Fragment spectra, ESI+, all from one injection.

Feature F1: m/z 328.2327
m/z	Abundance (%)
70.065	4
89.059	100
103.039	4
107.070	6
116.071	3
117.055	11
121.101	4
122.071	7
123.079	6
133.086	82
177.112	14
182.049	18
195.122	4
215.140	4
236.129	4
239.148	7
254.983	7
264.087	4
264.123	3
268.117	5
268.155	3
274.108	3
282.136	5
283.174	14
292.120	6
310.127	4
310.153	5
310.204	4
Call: Likely formula C14H30O7 ([M+NH4]+, ion C14H34NO7+). Class: Organooxygen compounds. Confidence 0.90. Retention 224 s.
Peak assignments: 89.059: C4H9O2+ | 103.039: C4H7O3+ | 107.070: C4H11O3+ | 117.055: C5H9O3+ | 133.086: C6H13O3+ | 177.112: C8H17O4+ | 283.174: C12H27O7+
Ranked candidates for C14H30O7 [M+NH4]+: CCOCCOCCOCCOCCOCCOCCO: 0.48 | CCC(O)COCCOCCOCCOCCOCCO: 0.03 | none of these: 0.49

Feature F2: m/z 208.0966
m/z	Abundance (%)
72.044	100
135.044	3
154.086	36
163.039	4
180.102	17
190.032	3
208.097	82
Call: The ion is C11H14NO3+. Confidence 1.00. Retention 225 s.
Peak assignments: 72.044: C3H6NO+ | 154.086: C8H12NO2+ | 180.102: C10H14NO2+ | 208.097: C11H14NO3+ precursor

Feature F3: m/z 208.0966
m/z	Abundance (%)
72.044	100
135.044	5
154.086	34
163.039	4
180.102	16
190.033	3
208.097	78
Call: The ion is C11H14NO3+. Confidence 1.00. Retention 227 s.
Peak assignments: 72.044: C3H6NO+ | 135.044: C8H7O2+ | 154.086: C8H12NO2+ | 180.102: C10H14NO2+ | 208.097: C11H14NO3+ precursor

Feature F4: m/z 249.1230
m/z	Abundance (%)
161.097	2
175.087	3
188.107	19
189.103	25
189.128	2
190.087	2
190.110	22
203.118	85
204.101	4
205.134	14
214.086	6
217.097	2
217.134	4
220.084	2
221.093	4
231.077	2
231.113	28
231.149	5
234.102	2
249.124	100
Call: Likely formula C13H16N2O3 ([M+H]+, ion C13H17N2O3+). Confidence 0.70. Retention 229 s.
Peak assignments: 188.107: C12H14NO+ | 189.103: C11H13N2O+ | 190.110: C11H14N2O+• | 203.118: C12H15N2O+ | 204.101: C12H14NO2+ | 205.134: C12H17N2O+ | 214.086: C13H12NO2+ | 221.093: C11H13N2O3+ | 231.113: C13H15N2O2+ | 249.124: C13H17N2O3+ precursor

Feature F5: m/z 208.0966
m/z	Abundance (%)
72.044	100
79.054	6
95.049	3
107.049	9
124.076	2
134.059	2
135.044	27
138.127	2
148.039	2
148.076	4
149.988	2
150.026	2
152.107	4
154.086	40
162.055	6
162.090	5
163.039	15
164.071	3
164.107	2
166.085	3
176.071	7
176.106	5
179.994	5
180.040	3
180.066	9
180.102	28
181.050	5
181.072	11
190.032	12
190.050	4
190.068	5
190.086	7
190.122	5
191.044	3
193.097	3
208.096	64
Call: The ion is C11H14NO3+. Confidence 1.00. Retention 234 s.
Peak assignments: 72.044: C3H6NO+ | 79.054: C6H7+ | 107.049: C7H7O+ | 135.044: C8H7O2+ | 154.086: C8H12NO2+ | 162.055: C9H8NO2+ | 163.039: C9H7O3+ | 176.071: C10H10NO2+ | 180.066: C9H10NO3+ | 180.102: C10H14NO2+ | 190.086: C11H12NO2+ | 208.096: C11H14NO3+ precursor

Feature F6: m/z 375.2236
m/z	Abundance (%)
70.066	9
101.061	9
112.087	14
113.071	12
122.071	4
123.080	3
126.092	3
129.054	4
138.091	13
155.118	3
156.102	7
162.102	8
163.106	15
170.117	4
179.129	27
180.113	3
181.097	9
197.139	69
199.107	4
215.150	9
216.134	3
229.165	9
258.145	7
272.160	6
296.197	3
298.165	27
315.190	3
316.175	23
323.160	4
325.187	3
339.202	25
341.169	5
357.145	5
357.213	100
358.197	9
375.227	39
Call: Likely formula C16H30N4O6 ([M+H]+, ion C16H31N4O6+). Confidence 0.93. Retention 234 s.
Peak assignments: 70.066: C4H8N+ | 101.061: C5H9O2+ | 112.087: C5H10N3+ | 113.071: C5H9N2O+ | 122.071: C6H8N3+ | 129.054: C6H9O3+ | 138.091: C8H12NO+ | 156.102: C8H14NO2+ | 162.102: C9H12N3+ | 170.117: C9H16NO2+ | 179.129: C9H15N4+ | 181.097: C9H13N2O2+ | 197.139: C9H17N4O+ | 215.150: C9H19N4O2+ | 229.165: C10H21N4O2+ | 258.145: C11H20N3O4+ | 272.160: C12H22N3O4+ | 298.165: C15H24NO5+ | 316.175: C15H26NO6+ | 339.202: C16H27N4O4+ | 357.213: C16H29N4O5+ | 358.197: C16H28N3O6+ | 375.227: C16H31N4O6+ precursor

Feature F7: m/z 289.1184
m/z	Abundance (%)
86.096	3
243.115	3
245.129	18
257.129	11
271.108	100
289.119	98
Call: Likely formula C15H16N2O4 ([M+H]+, ion C15H17N2O4+). Confidence 0.95. Retention 247 s.
Peak assignments: 245.129: C14H17N2O2+ | 271.108: C15H15N2O3+ | 289.119: C15H17N2O4+ precursor

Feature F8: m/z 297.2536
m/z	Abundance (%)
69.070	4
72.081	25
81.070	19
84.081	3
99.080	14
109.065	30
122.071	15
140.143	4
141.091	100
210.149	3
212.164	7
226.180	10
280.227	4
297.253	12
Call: The ion is C17H33N2O2+. Confidence 0.97. Retention 249 s.
Peak assignments: 72.081: C4H10N+ | 81.070: C6H9+ | 99.080: C6H11O+ | 109.065: C7H9O+ | 140.143: C9H18N+ | 141.091: C8H13O2+ | 212.164: C12H22NO2+ | 226.180: C13H24NO2+ | 280.227: C17H30NO2+ | 297.253: C17H33N2O2+ precursor

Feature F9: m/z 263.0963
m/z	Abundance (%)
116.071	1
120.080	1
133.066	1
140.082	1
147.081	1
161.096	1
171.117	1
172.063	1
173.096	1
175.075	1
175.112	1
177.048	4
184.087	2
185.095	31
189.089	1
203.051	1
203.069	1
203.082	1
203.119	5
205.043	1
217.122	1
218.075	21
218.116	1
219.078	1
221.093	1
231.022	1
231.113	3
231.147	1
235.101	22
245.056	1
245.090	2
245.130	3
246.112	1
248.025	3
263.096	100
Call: Ion C12H15N4OS+; neutral C12H14N4OS, RDBE 8; structure open. Retention 250 s.
Peak assignments: 120.080: C8H10N+ | 177.048: C9H9N2S+ | 184.087: C11H10N3+ | 185.095: C11H11N3+• | 205.043: C10H9N2OS+ | 218.075: C11H12N3S+ | 235.101: C11H15N4S+ | 263.096: C12H15N4OS+ precursor

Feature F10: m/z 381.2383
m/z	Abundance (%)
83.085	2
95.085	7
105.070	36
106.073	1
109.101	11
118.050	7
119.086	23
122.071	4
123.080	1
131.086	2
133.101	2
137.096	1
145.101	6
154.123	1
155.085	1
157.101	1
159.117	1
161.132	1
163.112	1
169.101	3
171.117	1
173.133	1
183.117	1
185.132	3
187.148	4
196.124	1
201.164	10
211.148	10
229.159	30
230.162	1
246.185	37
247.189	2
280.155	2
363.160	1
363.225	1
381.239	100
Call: Ion C20H33N2O5+; neutral C20H32N2O5, RDBE 6; structure open. Retention 260 s.
Peak assignments: 83.085: C6H11+ | 95.085: C7H11+ | 105.070: C8H9+ | 109.101: C8H13+ | 118.050: C4H8NO3+ | 119.086: C9H11+ | 131.086: C10H11+ | 133.101: C10H13+ | 145.101: C11H13+ | 169.101: C13H13+ | 185.132: C14H17+ | 187.148: C14H19+ | 201.164: C15H21+ | 229.159: C16H21O+ | 246.185: C16H24NO+ | 280.155: C15H22NO4+ | 381.239: C20H33N2O5+ precursor

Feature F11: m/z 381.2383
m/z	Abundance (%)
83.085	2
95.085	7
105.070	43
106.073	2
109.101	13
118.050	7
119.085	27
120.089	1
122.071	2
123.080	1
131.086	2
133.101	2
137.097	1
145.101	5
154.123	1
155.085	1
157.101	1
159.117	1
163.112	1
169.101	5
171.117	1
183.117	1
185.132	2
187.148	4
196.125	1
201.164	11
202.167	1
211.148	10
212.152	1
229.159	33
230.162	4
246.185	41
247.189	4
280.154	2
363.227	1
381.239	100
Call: Formula only (level 4): C20H32N2O5, [M+H]+. Retention 262 s.
Peak assignments: 83.085: C6H11+ | 95.085: C7H11+ | 105.070: C8H9+ | 109.101: C8H13+ | 118.050: C4H8NO3+ | 119.085: C9H11+ | 131.086: C10H11+ | 133.101: C10H13+ | 145.101: C11H13+ | 169.101: C13H13+ | 185.132: C14H17+ | 187.148: C14H19+ | 201.164: C15H21+ | 229.159: C16H21O+ | 246.185: C16H24NO+ | 381.239: C20H33N2O5+ precursor

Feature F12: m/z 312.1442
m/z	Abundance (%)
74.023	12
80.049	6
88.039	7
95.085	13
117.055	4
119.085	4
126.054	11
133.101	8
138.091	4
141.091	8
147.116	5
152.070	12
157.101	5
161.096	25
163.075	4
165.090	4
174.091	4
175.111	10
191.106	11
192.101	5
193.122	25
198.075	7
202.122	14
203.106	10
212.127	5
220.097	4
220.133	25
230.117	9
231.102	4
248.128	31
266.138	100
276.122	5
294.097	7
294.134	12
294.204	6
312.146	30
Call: 3-Pyrrolidineacetic acid, 2-carboxy-4-[(1Z,3E,5R)-5-carboxy-1-methyl-1,3-hexadien-1-yl]-, (2S,3S,4S)-, C15H21NO6, [M+H]+, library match (level 2). SMILES C(C)(C=CC=C(C)C1CNC(C(=O)O)C1CC(=O)O)C(=O)O. Belongs to Carboxylic acids and derivatives. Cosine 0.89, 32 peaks. Retention 262 s.
Peak assignments: 80.049: C5H6N+ | 88.039: C3H6NO2+ | 95.085: C7H11+ | 119.085: C9H11+ | 126.054: C6H8NO2+ | 133.101: C10H13+ | 141.091: C8H13O2+ (*C(C)=CC=CC(C)C(=O)O) | 152.070: C8H10NO2+ | 157.101: C12H13+ | 161.096: C11H13O+ | 163.075: C10H11O2+ | 165.090: C10H13O2+ | 174.091: C11H12NO+ | 175.111: C12H15O+ | 191.106: C12H15O2+ | 192.101: C11H14NO2+ | 193.122: C12H17O2+ | 198.075: C9H12NO4+ | 202.122: C13H16NO+ | 203.106: C13H15O2+ | 220.133: C13H18NO2+ | 230.117: C14H16NO2+ | 231.102: C14H15O3+ | 248.128: C14H18NO3+ | 266.138: C14H20NO4+ | 276.122: C15H18NO4+ | 294.134: C15H20NO5+ | 312.146: C15H22NO6+ precursor

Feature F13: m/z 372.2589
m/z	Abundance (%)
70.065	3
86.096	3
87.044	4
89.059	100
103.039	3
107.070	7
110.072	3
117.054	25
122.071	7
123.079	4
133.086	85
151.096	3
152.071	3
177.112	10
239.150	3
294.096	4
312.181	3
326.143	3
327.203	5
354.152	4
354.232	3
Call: Likely formula C16H34O8 ([M+NH4]+, ion C16H38NO8+). Confidence 0.91. Retention 271 s.
Peak assignments: 89.059: C4H9O2+ | 107.070: C4H11O3+ | 117.054: C5H9O3+ | 133.086: C6H13O3+ | 177.112: C8H17O4+

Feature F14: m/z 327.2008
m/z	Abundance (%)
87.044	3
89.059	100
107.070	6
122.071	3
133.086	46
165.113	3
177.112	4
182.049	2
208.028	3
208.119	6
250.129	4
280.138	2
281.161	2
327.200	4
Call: [M+H]+ of C14H30O8: heptaethylene glycol, OCCOCCOCCOCCOCCOCCOCCO. Class: Organooxygen compounds. Confidence 0.90. Retention 272 s.
Peak assignments: 89.059: C4H9O2+ (*CCOCCO) | 107.070: C4H11O3+ (*OCCOCCO) | 133.086: C6H13O3+ (*CCOCCOCCO) | 177.112: C8H17O4+ (*CCOCCOCCOCCO) | 327.200: C14H31O8+ precursor
Ranked candidates for C14H30O8 [M+H]+: heptaethylene glycol, OCCOCCOCCOCCOCCOCCOCCO: 0.90 | none of these: 0.10

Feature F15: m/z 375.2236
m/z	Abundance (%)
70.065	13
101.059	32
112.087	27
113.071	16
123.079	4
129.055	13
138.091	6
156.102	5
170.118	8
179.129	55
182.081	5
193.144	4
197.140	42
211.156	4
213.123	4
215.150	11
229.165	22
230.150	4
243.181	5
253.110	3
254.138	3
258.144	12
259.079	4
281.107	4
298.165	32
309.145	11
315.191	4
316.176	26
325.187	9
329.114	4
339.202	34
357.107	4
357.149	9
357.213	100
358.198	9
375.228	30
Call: Likely formula C16H30N4O6 ([M+H]+, ion C16H31N4O6+). Confidence 0.94. Retention 275 s.
Peak assignments: 70.065: C4H8N+ | 101.059: C5H9O2+ | 112.087: C5H10N3+ | 113.071: C5H9N2O+ | 129.055: C6H9O3+ | 138.091: C8H12NO+ | 156.102: C8H14NO2+ | 170.118: C9H16NO2+ | 179.129: C9H15N4+ | 182.081: C9H12NO3+ | 197.140: C9H17N4O+ | 215.150: C9H19N4O2+ | 229.165: C10H21N4O2+ | 230.150: C10H20N3O3+ | 243.181: C11H23N4O2+ | 258.144: C11H20N3O4+ | 298.165: C15H24NO5+ | 315.191: C15H27N2O5+ | 316.176: C15H26NO6+ | 325.187: C15H25N4O4+ | 339.202: C16H27N4O4+ | 357.213: C16H29N4O5+

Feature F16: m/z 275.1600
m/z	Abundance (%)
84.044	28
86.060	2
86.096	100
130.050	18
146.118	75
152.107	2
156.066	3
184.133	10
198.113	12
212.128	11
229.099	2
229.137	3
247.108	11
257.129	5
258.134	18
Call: Level 3: related to the [M+H]+ ion of gamma-Glutamylleucine, CC(C)CC(NC(=O)CCC(N)C(=O)O)C(=O)O, with +CH2 (+14.0157 Da). (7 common, 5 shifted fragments) That gives C12H22N2O5 ([M+H]+). Likely change: one more CH2 (methylated form or homolog). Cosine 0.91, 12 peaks. Retention 288 s.
Peak assignments: 84.044: C4H6NO+ | 86.060: C4H8NO+ | 86.096: C5H12N+ | 130.050: C5H8NO3+ | 146.118: C7H16NO2+ | 152.107: C9H14NO+ | 156.066: C7H10NO3+ | 184.133: C10H18NO2+ | 198.113: C10H16NO3+ | 212.128: C11H18NO3+ | 258.134: C12H20NO5+

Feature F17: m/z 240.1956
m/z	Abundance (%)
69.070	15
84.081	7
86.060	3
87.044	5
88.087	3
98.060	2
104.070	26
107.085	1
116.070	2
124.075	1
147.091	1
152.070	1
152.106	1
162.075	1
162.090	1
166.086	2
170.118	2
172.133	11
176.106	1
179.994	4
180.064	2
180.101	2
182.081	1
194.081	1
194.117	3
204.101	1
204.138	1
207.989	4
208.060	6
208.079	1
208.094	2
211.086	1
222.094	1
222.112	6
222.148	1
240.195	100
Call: The ion is C14H26NO2+. Confidence 0.98. Retention 297 s.
Peak assignments: 69.070: C5H9+ | 84.081: C5H10N+ | 86.060: C4H8NO+ | 87.044: C4H7O2+ | 98.060: C5H8NO+ | 104.070: C4H10NO2+ | 107.085: C8H11+ | 116.070: C5H10NO2+ | 124.075: C7H10NO+ | 152.106: C9H14NO+ | 170.118: C9H16NO2+ | 172.133: C9H18NO2+ | 240.195: C14H26NO2+ precursor

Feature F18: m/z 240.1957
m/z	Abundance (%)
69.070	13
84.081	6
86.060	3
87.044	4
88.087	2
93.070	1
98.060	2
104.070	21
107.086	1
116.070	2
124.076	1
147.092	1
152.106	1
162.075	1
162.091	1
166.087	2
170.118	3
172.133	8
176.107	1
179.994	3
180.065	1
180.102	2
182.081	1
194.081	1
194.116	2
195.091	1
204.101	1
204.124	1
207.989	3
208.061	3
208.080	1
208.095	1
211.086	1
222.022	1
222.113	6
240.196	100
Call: The ion is C14H26NO2+. Confidence 0.98. Retention 301 s.
Peak assignments: 69.070: C5H9+ | 84.081: C5H10N+ | 86.060: C4H8NO+ | 87.044: C4H7O2+ | 93.070: C7H9+ | 98.060: C5H8NO+ | 104.070: C4H10NO2+ | 116.070: C5H10NO2+ | 124.076: C7H10NO+ | 152.106: C9H14NO+ | 170.118: C9H16NO2+ | 172.133: C9H18NO2+ | 240.196: C14H26NO2+ precursor

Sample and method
Source given for the study: environmental samples
Acquired on: Q Exactive
Preparation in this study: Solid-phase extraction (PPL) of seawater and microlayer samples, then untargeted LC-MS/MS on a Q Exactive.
Run details: setting: seaspray mesocosm; extract: solid-phase extraction (PPL); material: total organic matter
Data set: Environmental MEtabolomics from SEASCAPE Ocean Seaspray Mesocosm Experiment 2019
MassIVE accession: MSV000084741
